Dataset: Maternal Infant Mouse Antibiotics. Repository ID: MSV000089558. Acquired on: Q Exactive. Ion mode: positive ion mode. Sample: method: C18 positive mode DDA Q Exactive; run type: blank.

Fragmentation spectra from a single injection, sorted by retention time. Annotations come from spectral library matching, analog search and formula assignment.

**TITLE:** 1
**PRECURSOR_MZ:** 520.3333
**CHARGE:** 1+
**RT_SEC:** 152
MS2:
- 87.0442 (10) C4H7O2+
- 89.0599 (100) C4H9O2+
- 128.1421 (4)
- 131.0704 (4) C6H11O3+
- 133.0861 (60) C6H13O3+
- 138.9690 (4)
- 149.1572 (4)
- 153.8493 (4)
- 166.9415 (4)
- 177.1125 (8) C8H17O4+
- 259.1909 (4)
- 317.7581 (5)
- 376.6634 (4)
- 393.4752 (5)
- 430.2379 (5)
END
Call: C22H46O12, [M+NH4]+: undecaethylene glycol or an isomer (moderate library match). OCCOCCOCCOCCOCCOCCOCCOCCOCCOCCOCCO

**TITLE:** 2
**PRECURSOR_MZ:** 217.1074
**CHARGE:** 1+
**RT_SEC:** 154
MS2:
- 62.9822 (11)
- 80.9482 (24)
- 83.0494 (22) C5H7O+
- 89.0599 (8) C4H9O2+
- 99.0443 (9) C5H7O2+
- 101.0600 (24) C5H9O2+
- 111.0442 (77) C6H7O2+
- 123.0807 (8) C8H11O+ (loss of C2H6O4)
- 127.0757 (9) C7H11O2+ (loss of C3H6O3)
- 129.0548 (13) C6H9O3+ (loss of C4H8O2)
- 155.0705 (100) C8H11O3+ (loss of C2H6O2)
- 173.0811 (83) C8H13O4+ (loss of C2H4O)
- 174.0843 (8)
- 176.9721 (18)
- 183.1021 (11)
- 199.0967 (12) C10H15O4+ (loss of H2O)
- 201.1122 (10)
- 217.1073 (62) precursor
END
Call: Composition C10H17O5+; not identified further. Estimated probability 0.99.

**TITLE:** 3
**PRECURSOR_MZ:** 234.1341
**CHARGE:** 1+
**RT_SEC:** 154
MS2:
- 55.0548 (2)
- 73.0288 (4)
- 83.0493 (4)
- 89.0599 (5) C4H9O2+
- 90.9767 (1)
- 97.0650 (2)
- 101.0598 (5) C5H9O2+
- 111.0442 (22) C6H7O2+
- 127.0757 (1)
- 129.0548 (7) C6H9O3+
- 155.0704 (27) C8H11O3+ (loss of C2H9NO2)
- 156.0736 (3)
- 173.0811 (42) C8H13O4+ (loss of C2H7NO)
- 174.0845 (5)
- 199.0966 (8) C10H15O4+ (loss of H2O + NH3)
- 217.1074 (100) C10H17O5+ (loss of NH3)
- 218.1107 (11)
- 234.1330 (2) precursor
END
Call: Composition C10H20NO5+; not identified further. Estimated probability 1.00.

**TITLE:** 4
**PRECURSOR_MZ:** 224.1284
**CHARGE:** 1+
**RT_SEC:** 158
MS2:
- 58.0657 (14) C3H8N+
- 59.0497 (10) C3H7O+
- 60.0813 (6) C3H10N+
- 73.0652 (100) C4H9O+
- 74.0685 (4)
- 79.0545 (10) C6H7+
- 91.0545 (4) C7H7+
- 93.0700 (26) C7H9+
- 113.9639 (6)
- 121.0650 (14) C8H9O+
- 131.1069 (14) C7H15O2+ (loss of C5H3NO)
- 137.9644 (4)
- 141.9586 (5)
- 155.9750 (8)
- 165.0549 (32) C9H9O3+ (loss of C3H9N)
- 177.9565 (5)
- 200.9724 (8)
- 224.1285 (74) precursor
END
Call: Composition C12H18NO3+; not identified further. Estimated probability 0.96.

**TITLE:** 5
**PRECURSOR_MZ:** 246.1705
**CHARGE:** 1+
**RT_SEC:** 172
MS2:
- 81.0702 (22) C6H9+
- 85.0649 (14) C5H9O+
- 107.0856 (18) C8H11+
- 109.0650 (100) C7H9O+
- 111.0442 (14) C6H7O2+
- 123.0805 (17) C8H11O+
- 123.1169 (21) C9H15+
- 124.0871 (57)
- 127.0756 (16) C7H11O2+
- 135.0805 (18) C9H11O+
- 147.1172 (14) C11H15+ (loss of CH9NO4)
- 165.1276 (16) C11H17O+ (loss of CH7NO3)
- 169.0861 (84) C9H13O3+ (loss of C3H11NO)
- 175.1122 (11) C12H15O+ (loss of H9NO3)
- 183.1380 (16) C11H19O2+ (loss of CH5NO2)
- 193.1225 (39) C12H17O2+ (loss of 2 H2O + NH3)
- 211.1331 (21) C12H19O3+ (loss of H2O + NH3)
- 229.1441 (19) C12H21O4+ (loss of NH3)
END
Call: Likely formula C12H20O4 ([M+NH4]+, ion C12H24NO4+). Estimated probability 0.95.

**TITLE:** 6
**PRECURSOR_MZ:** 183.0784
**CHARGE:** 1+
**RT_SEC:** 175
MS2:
- 72.9375 (3)
- 84.9599 (3)
- 90.9479 (1)
- 98.9843 (100) H4O4P+ (loss of C6H12)
- 113.9639 (25)
- 114.9565 (3)
- 115.9643 (2)
- 116.0707 (1)
- 116.9721 (2)
- 117.9799 (3)
- 127.0157 (43) C2H8O4P+ (loss of C4H8)
- 131.9745 (5)
- 141.9589 (6)
- 155.0470 (14) C4H12O4P+ (loss of C2H4)
- 159.9695 (3)
- 161.9698 (1)
- 183.0784 (2) precursor
END
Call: Best structure, with high confidence: Triethyl phosphate, CCOP(=O)(OCC)OCC (C6H15O4P, [M+H]+). Estimated probability 0.97.
Candidates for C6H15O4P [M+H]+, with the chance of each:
Triethyl phosphate, CCOP(=O)(OCC)OCC (97%)
not listed (3%)

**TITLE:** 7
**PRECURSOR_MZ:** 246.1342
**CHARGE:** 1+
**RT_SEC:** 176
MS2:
- 81.0701 (18) C6H9+
- 109.0650 (89) C7H9O+
- 110.0684 (15)
- 111.0806 (23) C7H11O+
- 123.0807 (22) C8H11O+
- 123.1169 (14) C9H15+
- 124.0872 (78)
- 127.0755 (10) C7H11O2+
- 135.0805 (19) C9H11O+
- 147.1169 (10)
- 165.0914 (16) C10H13O2+ (loss of CH7NO3)
- 169.0862 (100) C9H13O3+ (loss of C2H7NO2)
- 171.1020 (13) C9H15O3+ (loss of C2H5NO2)
- 183.1383 (15)
- 193.1225 (37)
- 211.1333 (22)
- 229.1075 (10) C11H17O5+ (loss of NH3)
- 229.1440 (20)
END
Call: Likely formula C11H16O5 ([M+NH4]+, ion C11H20NO5+). Estimated probability 0.95.

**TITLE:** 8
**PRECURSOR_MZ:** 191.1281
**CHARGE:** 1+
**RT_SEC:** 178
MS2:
- 50.9276 (3)
- 56.9088 (3)
- 58.0657 (6)
- 59.0497 (11) C3H7O+
- 63.0437 (3)
- 73.0651 (100) C4H9O+
- 82.0140 (5)
- 100.0245 (7)
- 101.0599 (84) C5H9O2+ (loss of C4H10O2)
- 102.0633 (10)
- 105.0701 (7) C8H9+ (loss of CH10O4)
- 105.9631 (9)
- 110.0089 (13)
- 128.0194 (56)
- 129.0911 (10) C7H13O2+ (loss of C2H6O2)
- 133.0650 (22)
- 163.0950 (4)
END
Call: Likely formula C9H18O4 ([M+H]+, ion C9H19O4+). Estimated probability 0.94.
Candidates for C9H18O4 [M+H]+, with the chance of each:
1-(1-methoxypropan-2-yloxy)propan-2-yl acetate, COCC(C)OCC(C)OC(C)=O (35%)
not listed (65%)
